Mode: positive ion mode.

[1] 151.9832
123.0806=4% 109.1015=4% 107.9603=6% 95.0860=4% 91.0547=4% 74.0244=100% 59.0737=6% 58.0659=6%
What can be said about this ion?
Ion formula C3H6NO2S2+; adduct and structure open. May be an in-source fragment.
Peaks:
- m/z 74.0244 C2H4NO2+ (CH2S2 lost)

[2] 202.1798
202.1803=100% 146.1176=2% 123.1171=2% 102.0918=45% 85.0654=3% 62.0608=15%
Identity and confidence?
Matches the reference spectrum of 4-Hydroxy-1-(2-hydroxyethyl)-2,2,6,6-tetramethylpiperidine. Formula C11H23NO2, ion [M+H]+, structure CC1(C)CC(O)CC(C)(C)N1CCO.
Peaks:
- m/z 62.0608 C2H8NO+
- m/z 85.0654 C5H9O+
- m/z 102.0918 C5H12NO+
- m/z 123.1171 C9H15+ (C2H9NO2 lost)
- m/z 146.1176 C7H16NO2+ (C4H8 lost)
- m/z 202.1803 C11H24NO2+ precursor

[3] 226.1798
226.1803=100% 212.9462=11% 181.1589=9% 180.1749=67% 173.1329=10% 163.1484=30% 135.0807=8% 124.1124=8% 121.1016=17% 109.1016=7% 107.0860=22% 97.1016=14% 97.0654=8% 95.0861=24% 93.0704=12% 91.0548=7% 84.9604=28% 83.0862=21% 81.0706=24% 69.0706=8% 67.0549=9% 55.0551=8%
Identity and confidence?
Ion formula C13H24NO2+; adduct and structure open.
Peaks:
- m/z 55.0551 C4H7+
- m/z 67.0549 C5H7+
- m/z 69.0706 C5H9+
- m/z 81.0706 C6H9+
- m/z 83.0862 C6H11+
- m/z 91.0548 C7H7+
- m/z 93.0704 C7H9+
- m/z 95.0861 C7H11+
- m/z 97.0654 C6H9O+
- m/z 97.1016 C7H13+
- m/z 107.0860 C8H11+
- m/z 109.1016 C8H13+
- m/z 121.1016 C9H13+
- m/z 124.1124 C8H14N+
- m/z 163.1484 C12H19+ (CH5NO2 lost)
- m/z 173.1329 C13H17+ (2 H2O + NH3 lost)
- m/z 180.1749 C12H22N+ (CH2O2 lost)
- m/z 181.1589 C12H21O+ (CH3NO lost)
- m/z 226.1803 C13H24NO2+ precursor

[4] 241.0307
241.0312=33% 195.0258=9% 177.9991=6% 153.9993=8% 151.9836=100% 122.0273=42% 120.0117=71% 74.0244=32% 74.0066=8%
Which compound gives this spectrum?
[M+H]+ of Cystine (C6H12N2O4S2); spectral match. C(=O)(O)C(N)CSSCC(N)C(=O)O.
Peaks:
- m/z 74.0066 C2H4NS+
- m/z 74.0244 C2H4NO2+
- m/z 120.0117 C3H6NO2S+
- m/z 122.0273 C3H8NO2S+
- m/z 151.9836 C3H6NO2S2+ (C3H7NO2 lost)
- m/z 153.9993 C3H8NO2S2+ (C3H5NO2 lost)
- m/z 177.9991 C5H8NO2S2+ (CH5NO2 lost)
- m/z 195.0258 C5H11N2O2S2+ (CH2O2 lost)
- m/z 241.0312 C6H13N2O4S2+ precursor

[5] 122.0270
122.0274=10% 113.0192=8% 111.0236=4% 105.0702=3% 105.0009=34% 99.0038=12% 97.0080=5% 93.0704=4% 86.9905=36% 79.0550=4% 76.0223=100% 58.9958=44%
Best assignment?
[M+H]+, C3H7NO2S, NC(CS)C(=O)O, Cysteine [level 2]. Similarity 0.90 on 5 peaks. Co-elutes with scan 4, which gives this ion as a fragment: possibly formed in the source.
Peaks:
- m/z 58.9958 C2H3S+ (CH5NO2 lost)
- m/z 76.0223 C2H6NS+ (CH2O2 lost)
- m/z 86.9905 C3H3OS+ (H2O + NH3 lost)
- m/z 105.0009 C3H5O2S+ (NH3 lost)
- m/z 122.0274 C3H8NO2S+ precursor

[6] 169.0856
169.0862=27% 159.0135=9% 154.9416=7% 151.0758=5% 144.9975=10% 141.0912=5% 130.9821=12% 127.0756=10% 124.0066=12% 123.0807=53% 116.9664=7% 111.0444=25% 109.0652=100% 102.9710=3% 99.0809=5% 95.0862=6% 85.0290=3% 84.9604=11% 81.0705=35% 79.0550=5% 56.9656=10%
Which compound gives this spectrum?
Ion C9H13O3+, likely [M+H]+ of C9H12O3; structure open.
Ranked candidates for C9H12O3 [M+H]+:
- 18% 3-methyl-2-(3-oxobutyl)-2H-furan-5-one, CC(=O)CCC1OC(=O)C=C1C
- 14% 3,5-dimethyl-5-(2-oxopropyl)furan-2-one, CC(=O)CC1(C)C=C(C)C(=O)O1
- 7% CC(=O)CCC1=C(C)COC1=O (in silico)
- 3% CC(=O)CC1OC(=O)C(C)=C1C (in silico)
- 58% none of these
Peaks:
- m/z 79.0550 C6H7+ (C3H6O3 lost)
- m/z 81.0705 C6H9+ (C3H4O3 lost)
- m/z 95.0862 C7H11+ (C2H2O3 lost)
- m/z 99.0809 C6H11O+ (C3H2O2 lost)
- m/z 109.0652 C7H9O+ (C2H4O2 lost)
- m/z 111.0444 C6H7O2+ (C3H6O lost)
- m/z 123.0807 C8H11O+ (CH2O2 lost)
- m/z 127.0756 C7H11O2+ (C2H2O lost)
- m/z 141.0912 C8H13O2+ (CO lost)
- m/z 151.0758 C9H11O2+ (H2O lost)
- m/z 169.0862 C9H13O3+ precursor

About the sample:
Acquired on: Q Exactive
Study design: Chemical standards on a plate were run to build reference MS/MS spectra for a GNPS library using the MSMS-Chooser workflow. These are re-run samples from plate 2 after an instrument repair. There is no biological comparison.
Preparation in this study: Chemical standards in plate wells, analysed by LC-MS/MS on a Q Exactive.
Method: Q Exactive, re-run after instrument repair
Material: chemical standards (plate 2)
Run type: standard
Study: MSMS-Chooser - GNPS00002 CORRECT
